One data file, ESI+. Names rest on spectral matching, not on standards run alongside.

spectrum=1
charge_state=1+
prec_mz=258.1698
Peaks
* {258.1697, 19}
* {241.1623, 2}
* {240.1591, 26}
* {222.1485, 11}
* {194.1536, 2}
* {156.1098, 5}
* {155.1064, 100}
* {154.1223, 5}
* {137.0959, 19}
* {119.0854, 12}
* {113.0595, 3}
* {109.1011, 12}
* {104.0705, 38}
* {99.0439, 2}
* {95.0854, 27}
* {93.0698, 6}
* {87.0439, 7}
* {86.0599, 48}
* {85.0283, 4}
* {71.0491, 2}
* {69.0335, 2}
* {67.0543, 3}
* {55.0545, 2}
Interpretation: Ion C13H24NO4+, likely [M+H]+ of C13H23NO4; structure open. (p = 0.89). It comes off at 3.9 min.
Peak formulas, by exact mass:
  85.0283: C4H5O2+
  86.0599: C4H8NO+
  87.0439: C4H7O2+
  93.0698: C7H9+
  95.0854: C7H11+
  104.0705: C4H10NO2+
  109.1011: C8H13+
  119.0854: C9H11+
  137.0959: C9H13O+
  154.1223: C9H16NO+
  155.1064: C9H15O2+
  222.1485: C13H20NO2+ (loss of 2 H2O)
  240.1591: C13H22NO3+ (loss of H2O)
  258.1697: precursor

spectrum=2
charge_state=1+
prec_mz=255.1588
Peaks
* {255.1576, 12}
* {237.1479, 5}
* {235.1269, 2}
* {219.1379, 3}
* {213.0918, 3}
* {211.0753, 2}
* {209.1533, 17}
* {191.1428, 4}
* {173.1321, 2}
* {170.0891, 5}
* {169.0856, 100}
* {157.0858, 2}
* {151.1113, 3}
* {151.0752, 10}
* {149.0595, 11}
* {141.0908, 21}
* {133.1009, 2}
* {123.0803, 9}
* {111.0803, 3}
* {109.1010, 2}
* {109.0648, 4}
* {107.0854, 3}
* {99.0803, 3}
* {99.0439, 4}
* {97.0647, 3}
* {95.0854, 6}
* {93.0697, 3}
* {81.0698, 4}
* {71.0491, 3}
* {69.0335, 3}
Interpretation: Composition C14H23O4+; not identified further. (p = 1.00). It comes off at 3.9 min.
Peak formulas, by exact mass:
  95.0854: C7H11+
  123.0803: C8H11O+
  141.0908: C8H13O2+
  151.0752: C9H11O2+
  169.0856: C9H13O3+ (loss of C5H10O)
  209.1533: C13H21O2+ (loss of CH2O2)
  237.1479: C14H21O3+ (loss of H2O)
  255.1576: precursor

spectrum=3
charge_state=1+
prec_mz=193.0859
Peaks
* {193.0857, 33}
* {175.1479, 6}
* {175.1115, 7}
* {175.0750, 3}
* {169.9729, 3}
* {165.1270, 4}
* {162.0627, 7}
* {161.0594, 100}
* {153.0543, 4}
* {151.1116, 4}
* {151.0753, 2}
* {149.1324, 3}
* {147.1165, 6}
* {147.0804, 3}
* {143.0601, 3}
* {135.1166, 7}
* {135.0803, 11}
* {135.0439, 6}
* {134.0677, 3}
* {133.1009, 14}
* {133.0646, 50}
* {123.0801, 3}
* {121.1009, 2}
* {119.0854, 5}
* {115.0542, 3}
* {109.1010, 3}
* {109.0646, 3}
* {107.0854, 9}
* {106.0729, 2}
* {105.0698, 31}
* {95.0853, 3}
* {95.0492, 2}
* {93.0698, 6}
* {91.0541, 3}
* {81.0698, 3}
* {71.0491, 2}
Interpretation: Composition C11H13O3+; not identified further. (p = 1.00). It comes off at 3.9 min.
Peak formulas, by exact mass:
  93.0698: C7H9+
  105.0698: C8H9+ (loss of C3H4O3)
  107.0854: C8H11+ (loss of C3H2O3)
  119.0854: C9H11+ (loss of C2H2O3)
  133.0646: C9H9O+ (loss of C2H4O2)
  135.0439: C8H7O2+ (loss of C3H6O)
  135.0803: C9H11O+ (loss of C2H2O2)
  153.0543: C8H9O3+ (loss of C3H4)
  161.0594: C10H9O2+ (loss of CH4O)
  193.0857: precursor

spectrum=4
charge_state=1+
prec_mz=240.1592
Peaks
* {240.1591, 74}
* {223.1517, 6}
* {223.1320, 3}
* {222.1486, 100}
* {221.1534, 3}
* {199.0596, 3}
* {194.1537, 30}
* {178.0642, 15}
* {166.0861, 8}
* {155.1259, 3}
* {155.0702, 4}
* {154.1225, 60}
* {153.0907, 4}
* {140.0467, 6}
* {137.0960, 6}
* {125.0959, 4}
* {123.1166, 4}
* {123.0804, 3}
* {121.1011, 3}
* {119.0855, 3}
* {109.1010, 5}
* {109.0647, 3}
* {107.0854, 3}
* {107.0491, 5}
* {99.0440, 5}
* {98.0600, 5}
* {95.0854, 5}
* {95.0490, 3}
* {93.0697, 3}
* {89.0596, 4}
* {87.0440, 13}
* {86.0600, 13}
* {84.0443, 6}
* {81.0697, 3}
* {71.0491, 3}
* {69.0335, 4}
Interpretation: Composition C13H22NO3+; not identified further. (p = 1.00). It comes off at 3.9 min.
Peak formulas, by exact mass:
  84.0443: C4H6NO+
  86.0600: C4H8NO+
  87.0440: C4H7O2+
  95.0854: C7H11+
  98.0600: C5H8NO+
  99.0440: C5H7O2+
  107.0491: C7H7O+
  109.1010: C8H13+
  137.0960: C9H13O+
  153.0907: C9H13O2+ (loss of C4H9NO)
  154.1225: C9H16NO+ (loss of C4H6O2)
  155.0702: C8H11O3+ (loss of C5H11N)
  166.0861: C9H12NO2+ (loss of C4H10O)
  194.1537: C12H20NO+ (loss of CH2O2)
  222.1486: C13H20NO2+ (loss of H2O)
  240.1591: precursor

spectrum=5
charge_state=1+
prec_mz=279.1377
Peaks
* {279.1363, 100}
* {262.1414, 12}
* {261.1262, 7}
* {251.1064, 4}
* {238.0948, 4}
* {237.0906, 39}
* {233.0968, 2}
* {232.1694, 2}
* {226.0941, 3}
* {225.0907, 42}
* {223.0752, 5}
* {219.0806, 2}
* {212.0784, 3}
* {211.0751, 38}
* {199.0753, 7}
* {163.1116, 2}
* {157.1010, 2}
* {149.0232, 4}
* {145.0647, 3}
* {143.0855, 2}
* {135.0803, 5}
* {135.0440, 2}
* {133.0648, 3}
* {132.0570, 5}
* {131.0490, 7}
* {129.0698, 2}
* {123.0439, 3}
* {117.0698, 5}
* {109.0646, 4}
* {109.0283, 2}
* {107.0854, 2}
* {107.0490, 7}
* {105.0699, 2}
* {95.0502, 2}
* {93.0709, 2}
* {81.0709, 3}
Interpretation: Composition C19H19O2+; not identified further. Possibly formed in the source. (p = 0.96). It comes off at 3.9 min.
Peak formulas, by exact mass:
  105.0699: C8H9+
  107.0490: C7H7O+
  107.0854: C8H11+
  109.0283: C6H5O2+
  109.0646: C7H9O+
  117.0698: C9H9+
  123.0439: C7H7O2+
  129.0698: C10H9+
  131.0490: C9H7O+
  132.0570: C9H8O+•
  133.0648: C9H9O+
  135.0440: C8H7O2+
  135.0803: C9H11O+
  143.0855: C11H11+
  145.0647: C10H9O+
  157.1010: C12H13+
  163.1116: C11H15O+
  199.0753: C13H11O2+ (loss of C6H8)
  211.0751: C14H11O2+ (loss of C5H8)
  219.0806: C16H11O+ (loss of C3H8O)
  223.0752: C15H11O2+ (loss of C4H8)
  225.0907: C15H13O2+ (loss of C4H6)
  233.0968: C17H13O+ (loss of C2H6O)
  237.0906: C16H13O2+ (loss of C3H6)
  251.1064: C17H15O2+ (loss of C2H4)
  279.1363: precursor

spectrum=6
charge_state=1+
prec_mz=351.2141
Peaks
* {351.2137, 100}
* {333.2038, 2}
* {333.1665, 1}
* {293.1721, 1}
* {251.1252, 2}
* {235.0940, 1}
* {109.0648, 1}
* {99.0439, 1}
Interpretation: Ion C18H32NaO5+, likely [M+Na]+ of C18H32O5; structure open. (p = 0.95). It comes off at 3.9 min.
Peak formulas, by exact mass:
  99.0439: C5H7O2+
  109.0648: C7H9O+
  235.0940: C11H16NaO4+
  251.1252: C12H20NaO4+
  293.1721: C15H26NaO4+ (loss of C3H6O)
  333.2038: C18H30NaO4+ (loss of H2O)
  351.2137: precursor

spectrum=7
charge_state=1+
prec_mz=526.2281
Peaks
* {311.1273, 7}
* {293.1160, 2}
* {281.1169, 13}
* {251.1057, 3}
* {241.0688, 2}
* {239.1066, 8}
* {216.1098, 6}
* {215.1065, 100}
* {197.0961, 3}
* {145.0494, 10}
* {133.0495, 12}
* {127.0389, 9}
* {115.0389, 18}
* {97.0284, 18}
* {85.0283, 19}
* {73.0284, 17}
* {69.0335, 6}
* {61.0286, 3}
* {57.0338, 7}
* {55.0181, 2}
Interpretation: Ion C25H36NO11+, likely [M+NH4]+ of C25H32O11; structure open. Class: Stilbenes. (p = 0.96). It comes off at 4.0 min.
Peak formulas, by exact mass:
  57.0338: C3H5O+
  69.0335: C4H5O+
  73.0284: C3H5O2+
  85.0283: C4H5O2+
  97.0284: C5H5O2+
  115.0389: C5H7O3+
  127.0389: C6H7O3+
  133.0495: C5H9O4+
  145.0494: C6H9O4+
  215.1065: C14H15O2+
  239.1066: C16H15O2+
  281.1169: C18H17O3+

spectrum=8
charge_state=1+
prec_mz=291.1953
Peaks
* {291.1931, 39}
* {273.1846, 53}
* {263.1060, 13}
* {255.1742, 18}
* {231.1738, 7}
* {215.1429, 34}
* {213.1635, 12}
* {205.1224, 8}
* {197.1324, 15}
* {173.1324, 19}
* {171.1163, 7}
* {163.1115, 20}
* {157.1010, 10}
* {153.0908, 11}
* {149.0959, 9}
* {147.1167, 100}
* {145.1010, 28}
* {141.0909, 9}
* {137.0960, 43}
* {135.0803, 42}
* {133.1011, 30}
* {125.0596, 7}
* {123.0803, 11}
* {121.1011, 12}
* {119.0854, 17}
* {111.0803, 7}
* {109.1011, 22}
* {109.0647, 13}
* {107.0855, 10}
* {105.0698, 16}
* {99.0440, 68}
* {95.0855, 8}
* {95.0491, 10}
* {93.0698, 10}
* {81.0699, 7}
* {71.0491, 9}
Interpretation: Composition C18H27O3+; not identified further. (p = 1.00). It comes off at 4.0 min.
Peak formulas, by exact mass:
  71.0491: C4H7O+
  81.0699: C6H9+
  93.0698: C7H9+
  95.0491: C6H7O+
  95.0855: C7H11+
  99.0440: C5H7O2+
  105.0698: C8H9+
  107.0855: C8H11+
  109.0647: C7H9O+
  109.1011: C8H13+
  111.0803: C7H11O+
  119.0854: C9H11+
  121.1011: C9H13+
  123.0803: C8H11O+
  125.0596: C7H9O2+
  133.1011: C10H13+
  135.0803: C9H11O+
  137.0960: C9H13O+
  141.0909: C8H13O2+
  145.1010: C11H13+
  147.1167: C11H15+
  149.0959: C10H13O+
  153.0908: C9H13O2+
  157.1010: C12H13+
  163.1115: C11H15O+
  171.1163: C13H15+
  173.1324: C13H17+
  197.1324: C15H17+ (loss of C3H10O3)
  205.1224: C13H17O2+ (loss of C5H10O)
  213.1635: C16H21+ (loss of C2H6O3)
  215.1429: C15H19O+ (loss of C3H8O2)
  231.1738: C16H23O+ (loss of C2H4O2)
  255.1742: C18H23O+ (loss of 2 H2O)
  273.1846: C18H25O2+ (loss of H2O)
  291.1931: precursor

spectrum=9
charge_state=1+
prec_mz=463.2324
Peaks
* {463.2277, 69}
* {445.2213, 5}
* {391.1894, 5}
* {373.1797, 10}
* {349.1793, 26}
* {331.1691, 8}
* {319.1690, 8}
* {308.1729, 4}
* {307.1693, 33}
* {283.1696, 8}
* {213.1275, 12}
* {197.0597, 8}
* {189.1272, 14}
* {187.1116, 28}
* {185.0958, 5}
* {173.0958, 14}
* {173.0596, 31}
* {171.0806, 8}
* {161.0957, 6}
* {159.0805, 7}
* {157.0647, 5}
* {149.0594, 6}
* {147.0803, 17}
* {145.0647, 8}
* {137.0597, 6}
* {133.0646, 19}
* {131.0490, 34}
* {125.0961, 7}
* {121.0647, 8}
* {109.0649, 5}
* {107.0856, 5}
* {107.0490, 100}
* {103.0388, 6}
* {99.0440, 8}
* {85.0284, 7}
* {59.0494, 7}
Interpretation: Level 3: C25H34O8 | [M+H]+ | 2-[1,7-bis(4-hydroxyphenyl)heptan-3-yloxy]-6-(hydroxymethyl)oxane-3,4,5-triol or isomer | OCC1OC(OC(CCCCc2ccc(O)cc2)CCc2ccc(O)cc2)C(O)C(O)C1O. Class: Diarylheptanoids. It comes off at 4.0 min.
Peak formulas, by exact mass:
  85.0284: C4H5O2+
  103.0388: C4H7O3+
  107.0490: C7H7O+
  121.0647: C8H9O+
  131.0490: C9H7O+
  133.0646: C9H9O+
  145.0647: C10H9O+
  147.0803: C10H11O+
  149.0594: C9H9O2+
  157.0647: C11H9O+
  159.0805: C11H11O+
  161.0957: C11H13O+
  171.0806: C12H11O+
  173.0596: C11H9O2+
  173.0958: C12H13O+
  185.0958: C13H13O+
  187.1116: C13H15O+
  189.1272: C13H17O+
  197.0597: C13H9O2+
  213.1275: C15H17O+
  283.1696: C19H23O2+
  319.1690: C22H23O2+
  349.1793: C23H25O3+
  373.1797: C25H25O3+ (loss of H10O5)
  463.2277: precursor

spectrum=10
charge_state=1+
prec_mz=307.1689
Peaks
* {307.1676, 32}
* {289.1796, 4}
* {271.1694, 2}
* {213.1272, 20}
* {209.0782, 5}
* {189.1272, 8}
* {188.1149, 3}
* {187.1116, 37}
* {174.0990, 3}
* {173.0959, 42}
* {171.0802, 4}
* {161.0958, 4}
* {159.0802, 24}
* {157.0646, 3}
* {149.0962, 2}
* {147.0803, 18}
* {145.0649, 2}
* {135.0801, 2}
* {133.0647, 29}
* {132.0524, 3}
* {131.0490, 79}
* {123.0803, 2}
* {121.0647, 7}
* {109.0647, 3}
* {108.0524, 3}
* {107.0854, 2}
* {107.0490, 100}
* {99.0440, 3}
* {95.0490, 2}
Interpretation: Composition C21H23O2+; not identified further. (p = 0.98). It comes off at 4.1 min.
Peak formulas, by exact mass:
  107.0490: C7H7O+
  121.0647: C8H9O+
  131.0490: C9H7O+
  133.0647: C9H9O+
  147.0803: C10H11O+
  159.0802: C11H11O+
  173.0959: C12H13O+
  187.1116: C13H15O+
  189.1272: C13H17O+
  213.1272: C15H17O+ (loss of C6H6O)
  307.1676: precursor

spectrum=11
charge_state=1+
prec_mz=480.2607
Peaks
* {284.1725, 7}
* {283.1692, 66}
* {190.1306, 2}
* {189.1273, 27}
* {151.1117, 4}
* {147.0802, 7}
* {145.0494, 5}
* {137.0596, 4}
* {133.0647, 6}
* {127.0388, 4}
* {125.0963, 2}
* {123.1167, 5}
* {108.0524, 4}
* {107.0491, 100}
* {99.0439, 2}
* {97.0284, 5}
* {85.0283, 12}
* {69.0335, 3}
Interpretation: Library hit: 2-[1,7-bis(4-hydroxyphenyl)heptan-3-yloxy]-6-(hydroxymethyl)oxane-3,4,5-triol; C25H34O8; [M+NH4]+; OCC1OC(OC(CCCCc2ccc(O)cc2)CCc2ccc(O)cc2)C(O)C(O)C1O. Isomers are not excluded. Class: Phenylpropanoids and polyketides / Diarylheptanoids. It comes off at 4.1 min.
Peak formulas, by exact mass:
  69.0335: C4H5O+
  85.0283: C4H5O2+
  97.0284: C5H5O2+
  107.0491: C7H7O+
  127.0388: C6H7O3+
  133.0647: C9H9O+
  145.0494: C6H9O4+
  147.0802: C10H11O+
  189.1273: C13H17O+
  283.1692: C19H23O2+

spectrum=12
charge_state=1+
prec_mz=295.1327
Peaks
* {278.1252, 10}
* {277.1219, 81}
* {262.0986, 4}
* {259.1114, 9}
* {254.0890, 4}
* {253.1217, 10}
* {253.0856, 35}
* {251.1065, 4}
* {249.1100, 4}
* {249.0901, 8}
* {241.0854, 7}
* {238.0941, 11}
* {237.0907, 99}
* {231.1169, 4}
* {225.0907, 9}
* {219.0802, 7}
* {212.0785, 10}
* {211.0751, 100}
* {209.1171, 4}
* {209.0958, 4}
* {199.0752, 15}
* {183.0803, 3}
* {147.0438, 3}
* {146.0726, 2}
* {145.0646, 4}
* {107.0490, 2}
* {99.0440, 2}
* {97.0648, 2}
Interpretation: Composition C19H19O3+; not identified further. (p = 1.00). It comes off at 4.1 min.
Peak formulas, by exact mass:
  145.0646: C10H9O+
  199.0752: C13H11O2+ (loss of C6H8O)
  209.0958: C15H13O+ (loss of C4H6O2)
  211.0751: C14H11O2+ (loss of C5H8O)
  219.0802: C16H11O+ (loss of C3H8O2)
  225.0907: C15H13O2+ (loss of C4H6O)
  237.0907: C16H13O2+ (loss of C3H6O)
  241.0854: C15H13O3+ (loss of C4H6)
  249.0901: C17H13O2+ (loss of C2H6O)
  251.1065: C17H15O2+ (loss of C2H4O)
  253.0856: C16H13O3+ (loss of C3H6)
  253.1217: C17H17O2+ (loss of C2H2O)
  259.1114: C19H15O+ (loss of 2 H2O)
  277.1219: C19H17O2+ (loss of H2O)

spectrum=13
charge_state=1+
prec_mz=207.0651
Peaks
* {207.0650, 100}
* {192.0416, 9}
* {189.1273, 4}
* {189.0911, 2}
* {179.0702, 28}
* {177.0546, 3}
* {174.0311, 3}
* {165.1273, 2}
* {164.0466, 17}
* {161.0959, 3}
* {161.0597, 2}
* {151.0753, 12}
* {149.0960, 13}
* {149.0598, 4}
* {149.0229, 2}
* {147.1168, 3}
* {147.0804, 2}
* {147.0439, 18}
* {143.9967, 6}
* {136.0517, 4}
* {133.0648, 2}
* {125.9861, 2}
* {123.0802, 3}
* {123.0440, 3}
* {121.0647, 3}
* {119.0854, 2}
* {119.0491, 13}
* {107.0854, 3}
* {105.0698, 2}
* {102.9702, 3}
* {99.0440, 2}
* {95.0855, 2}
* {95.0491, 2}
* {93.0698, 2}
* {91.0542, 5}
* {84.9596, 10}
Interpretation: Composition C11H11O4+; not identified further. (p = 1.00). It comes off at 4.1 min.
Peak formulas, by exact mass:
  91.0542: C7H7+
  93.0698: C7H9+
  95.0491: C6H7O+
  99.0440: C5H7O2+
  105.0698: C8H9+
  107.0854: C8H11+ (loss of C3O4)
  119.0491: C8H7O+ (loss of C3H4O3)
  119.0854: C9H11+ (loss of C2O4)
  121.0647: C8H9O+ (loss of C3H2O3)
  123.0440: C7H7O2+ (loss of C4H4O2)
  123.0802: C8H11O+ (loss of C3O3)
  133.0648: C9H9O+ (loss of C2H2O3)
  136.0517: C8H8O2+•
  147.0439: C9H7O2+ (loss of C2H4O2)
  149.0229: C8H5O3+ (loss of C3H6O)
  149.0598: C9H9O2+ (loss of C2H2O2)
  151.0753: C9H11O2+ (loss of C2O2)
  161.0597: C10H9O2+ (loss of CH2O2)
  164.0466: C9H8O3+•
  177.0546: C10H9O3+ (loss of CH2O)
  179.0702: C10H11O3+ (loss of CO)
  192.0416: C10H8O4+•
  207.0650: precursor

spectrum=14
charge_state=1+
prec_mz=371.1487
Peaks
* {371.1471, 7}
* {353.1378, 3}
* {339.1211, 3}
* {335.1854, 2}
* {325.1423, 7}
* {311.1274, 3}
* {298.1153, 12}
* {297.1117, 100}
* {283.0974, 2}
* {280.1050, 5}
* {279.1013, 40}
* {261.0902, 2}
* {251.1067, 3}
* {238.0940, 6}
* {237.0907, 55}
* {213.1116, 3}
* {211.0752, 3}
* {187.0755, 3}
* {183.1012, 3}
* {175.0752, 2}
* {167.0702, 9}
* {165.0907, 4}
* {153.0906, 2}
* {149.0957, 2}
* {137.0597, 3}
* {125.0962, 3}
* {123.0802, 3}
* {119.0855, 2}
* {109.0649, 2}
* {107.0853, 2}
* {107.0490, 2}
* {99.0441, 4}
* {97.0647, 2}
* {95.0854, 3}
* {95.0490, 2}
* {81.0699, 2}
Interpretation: Composition C21H23O6+; not identified further. (p = 0.99). It comes off at 4.2 min.
Peak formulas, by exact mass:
  167.0702: C9H11O3+
  237.0907: C16H13O2+
  279.1013: C18H15O3+ (loss of C3H8O3)
  297.1117: C18H17O4+ (loss of C3H6O2)
  325.1423: C20H21O4+ (loss of CH2O2)
  371.1471: precursor

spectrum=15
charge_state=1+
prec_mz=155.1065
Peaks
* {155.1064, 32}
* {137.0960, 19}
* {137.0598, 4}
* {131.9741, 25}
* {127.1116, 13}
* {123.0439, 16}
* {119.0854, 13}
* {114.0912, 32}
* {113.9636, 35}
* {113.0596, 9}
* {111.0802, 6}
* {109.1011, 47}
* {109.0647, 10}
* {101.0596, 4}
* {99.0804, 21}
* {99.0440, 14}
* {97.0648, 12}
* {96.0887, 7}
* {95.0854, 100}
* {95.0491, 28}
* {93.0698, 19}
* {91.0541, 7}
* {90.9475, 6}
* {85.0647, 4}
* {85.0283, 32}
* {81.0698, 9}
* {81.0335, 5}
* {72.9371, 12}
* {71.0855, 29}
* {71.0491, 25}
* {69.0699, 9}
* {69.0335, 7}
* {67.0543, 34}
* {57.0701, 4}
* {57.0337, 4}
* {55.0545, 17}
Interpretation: Composition C9H15O2+; not identified further. (p = 1.00). It comes off at 4.2 min.
Possible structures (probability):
  5-pentyl-3H-furan-2-one, CCCCCC1=CCC(=O)O1 as [M+H]+: 0.10
  4-oxononanoic acid, CCCCCC(=O)CCC(=O)O as [M+H-H2O]+: 0.06
  other: 0.84
Peak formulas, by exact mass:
  55.0545: C4H7+
  57.0701: C4H9+ (loss of C5H6O2)
  67.0543: C5H7+ (loss of C4H8O2)
  69.0335: C4H5O+ (loss of C5H10O)
  69.0699: C5H9+ (loss of C4H6O2)
  71.0491: C4H7O+ (loss of C5H8O)
  71.0855: C5H11+ (loss of C4H4O2)
  81.0335: C5H5O+ (loss of C4H10O)
  81.0698: C6H9+ (loss of C3H6O2)
  85.0283: C4H5O2+ (loss of C5H10)
  85.0647: C5H9O+ (loss of C4H6O)
  91.0541: C7H7+ (loss of C2H8O2)
  93.0698: C7H9+ (loss of C2H6O2)
  95.0491: C6H7O+ (loss of C3H8O)
  95.0854: C7H11+ (loss of C2H4O2)
  97.0648: C6H9O+ (loss of C3H6O)
  99.0440: C5H7O2+ (loss of C4H8)
  99.0804: C6H11O+ (loss of C3H4O)
  101.0596: C5H9O2+ (loss of C4H6)
  109.0647: C7H9O+ (loss of C2H6O)
  109.1011: C8H13+ (loss of CH2O2)
  111.0802: C7H11O+ (loss of C2H4O)
  113.0596: C6H9O2+ (loss of C3H6)
  119.0854: C9H11+ (loss of 2 H2O)
  127.1116: C8H15O+ (loss of CO)
  137.0960: C9H13O+ (loss of H2O)
  155.1064: precursor

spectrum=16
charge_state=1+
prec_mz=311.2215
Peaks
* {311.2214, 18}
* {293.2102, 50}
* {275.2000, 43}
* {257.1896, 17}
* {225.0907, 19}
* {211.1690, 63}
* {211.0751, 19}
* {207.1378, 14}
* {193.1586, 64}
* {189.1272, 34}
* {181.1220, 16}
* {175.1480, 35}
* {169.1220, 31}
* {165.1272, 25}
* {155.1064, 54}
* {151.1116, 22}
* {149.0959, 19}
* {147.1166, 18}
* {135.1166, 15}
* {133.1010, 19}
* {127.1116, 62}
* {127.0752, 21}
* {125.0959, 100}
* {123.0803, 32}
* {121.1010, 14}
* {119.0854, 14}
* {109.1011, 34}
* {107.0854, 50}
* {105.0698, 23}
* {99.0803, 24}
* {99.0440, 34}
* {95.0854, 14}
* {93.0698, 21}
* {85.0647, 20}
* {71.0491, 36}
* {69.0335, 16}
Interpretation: Composition C18H31O4+; not identified further. (p = 1.00). It comes off at 4.2 min.
Peak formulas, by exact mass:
  69.0335: C4H5O+
  71.0491: C4H7O+
  85.0647: C5H9O+
  93.0698: C7H9+
  95.0854: C7H11+
  99.0440: C5H7O2+
  99.0803: C6H11O+
  105.0698: C8H9+
  107.0854: C8H11+
  109.1011: C8H13+
  119.0854: C9H11+
  121.1010: C9H13+
  123.0803: C8H11O+
  125.0959: C8H13O+
  127.0752: C7H11O2+
  127.1116: C8H15O+
  133.1010: C10H13+
  135.1166: C10H15+
  147.1166: C11H15+
  149.0959: C10H13O+
  151.1116: C10H15O+
  155.1064: C9H15O2+
  165.1272: C11H17O+
  169.1220: C10H17O2+
  175.1480: C13H19+
  181.1220: C11H17O2+
  193.1586: C13H21O+
  207.1378: C13H19O2+
  211.1690: C13H23O2+
  257.1896: C18H25O+ (loss of 3 H2O)
  275.2000: C18H27O2+ (loss of 2 H2O)
  293.2102: C18H29O3+ (loss of H2O)
  311.2214: precursor

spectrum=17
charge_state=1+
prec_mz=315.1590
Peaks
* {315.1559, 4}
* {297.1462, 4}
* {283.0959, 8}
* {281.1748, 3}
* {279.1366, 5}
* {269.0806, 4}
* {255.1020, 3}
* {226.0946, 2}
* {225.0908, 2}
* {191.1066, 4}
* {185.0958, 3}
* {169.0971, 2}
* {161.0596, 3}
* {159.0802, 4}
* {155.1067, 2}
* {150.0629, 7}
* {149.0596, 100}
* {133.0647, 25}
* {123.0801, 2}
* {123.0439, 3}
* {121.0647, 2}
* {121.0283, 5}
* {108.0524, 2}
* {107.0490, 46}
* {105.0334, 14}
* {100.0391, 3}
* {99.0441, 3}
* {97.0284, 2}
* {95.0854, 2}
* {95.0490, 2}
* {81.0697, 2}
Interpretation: Composition C19H23O4+; not identified further. (p = 1.00). It comes off at 4.2 min.
Peak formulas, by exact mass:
  105.0334: C7H5O+
  107.0490: C7H7O+
  121.0283: C7H5O2+
  133.0647: C9H9O+
  149.0596: C9H9O2+
  191.1066: C12H15O2+
  315.1559: precursor

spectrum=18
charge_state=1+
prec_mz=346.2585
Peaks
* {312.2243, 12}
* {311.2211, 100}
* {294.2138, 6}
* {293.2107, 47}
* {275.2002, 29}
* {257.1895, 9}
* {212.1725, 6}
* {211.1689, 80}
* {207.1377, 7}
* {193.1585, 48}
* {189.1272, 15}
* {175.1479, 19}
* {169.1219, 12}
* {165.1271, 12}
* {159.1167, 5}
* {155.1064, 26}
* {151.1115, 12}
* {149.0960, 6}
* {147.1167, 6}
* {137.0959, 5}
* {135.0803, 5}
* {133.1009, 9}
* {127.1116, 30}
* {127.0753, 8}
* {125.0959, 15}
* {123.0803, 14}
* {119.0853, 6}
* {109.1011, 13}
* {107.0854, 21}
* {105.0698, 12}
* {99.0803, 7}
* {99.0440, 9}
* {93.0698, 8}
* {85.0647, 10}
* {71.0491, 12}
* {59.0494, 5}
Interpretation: Ion C18H36NO5+, likely [M+NH4]+ of C18H32O5; structure open. (p = 0.92). It comes off at 4.2 min.
Peak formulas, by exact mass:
  59.0494: C3H7O+
  71.0491: C4H7O+
  85.0647: C5H9O+
  93.0698: C7H9+
  99.0440: C5H7O2+
  99.0803: C6H11O+
  105.0698: C8H9+
  107.0854: C8H11+
  109.1011: C8H13+
  119.0853: C9H11+
  123.0803: C8H11O+
  125.0959: C8H13O+
  127.0753: C7H11O2+
  127.1116: C8H15O+
  133.1009: C10H13+
  135.0803: C9H11O+
  137.0959: C9H13O+
  147.1167: C11H15+
  149.0960: C10H13O+
  151.1115: C10H15O+
  155.1064: C9H15O2+
  159.1167: C12H15+
  165.1271: C11H17O+
  169.1219: C10H17O2+
  175.1479: C13H19+
  189.1272: C13H17O+
  211.1689: C13H23O2+
  257.1895: C18H25O+ (loss of H11NO4)
  275.2002: C18H27O2+ (loss of H9NO3)
  293.2107: C18H29O3+ (loss of 2 H2O + NH3)
  311.2211: C18H31O4+ (loss of H2O + NH3)

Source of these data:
Source given for the study: built environment
MS platform: Q Exactive
Preparation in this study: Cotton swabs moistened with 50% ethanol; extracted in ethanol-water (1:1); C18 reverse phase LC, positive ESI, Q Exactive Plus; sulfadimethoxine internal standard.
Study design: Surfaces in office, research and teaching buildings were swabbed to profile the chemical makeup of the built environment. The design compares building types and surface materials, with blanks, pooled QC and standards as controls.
Extract: 50% ethanol
Method: C18 positive ESI Q Exactive Plus
Title: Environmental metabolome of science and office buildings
